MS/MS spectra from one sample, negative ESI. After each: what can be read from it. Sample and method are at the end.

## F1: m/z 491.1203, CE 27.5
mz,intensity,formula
59.0138,3,
81.0345,5,C5H5O-
83.0502,5,C5H7O-
93.0346,4,C6H5O-
109.0294,3,
111.0451,52,C6H7O2-
127.0401,100,C6H7O3-
134.0374,6,
137.0245,7,C7H5O3-
149.0607,9,C9H9O2-
155.0350,66,C7H7O4-
193.0507,3,
199.0250,73,C8H7O6-
291.0880,7,C15H15O6-
ID: Likely formula C23H24O12 ([M-H]-, ion C23H23O12-).

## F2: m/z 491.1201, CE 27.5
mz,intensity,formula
59.0138,11,C2H3O2-
71.0138,2,
81.0346,6,C5H5O-
83.0503,3,
89.0243,3,
93.0345,3,
109.0293,3,
111.0451,49,C6H7O2-
127.0400,100,C6H7O3-
134.0376,6,
137.0245,8,C7H5O3-
149.0608,9,C9H9O2-
155.0350,64,C7H7O4-
193.0509,5,C10H9O4-
199.0250,71,C8H7O6-
291.0883,7,C15H15O6-
ID: Likely formula C23H24O12 ([M-H]-, ion C23H23O12-).

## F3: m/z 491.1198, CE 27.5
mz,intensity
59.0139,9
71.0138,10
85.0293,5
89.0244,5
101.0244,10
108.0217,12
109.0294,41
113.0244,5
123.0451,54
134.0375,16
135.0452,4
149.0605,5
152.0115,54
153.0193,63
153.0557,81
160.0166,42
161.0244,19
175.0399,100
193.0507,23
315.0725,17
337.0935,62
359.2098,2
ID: No annotation.

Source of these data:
Organism listed for the study: Coptis chinensis
Acquired on: Q Exactive
Data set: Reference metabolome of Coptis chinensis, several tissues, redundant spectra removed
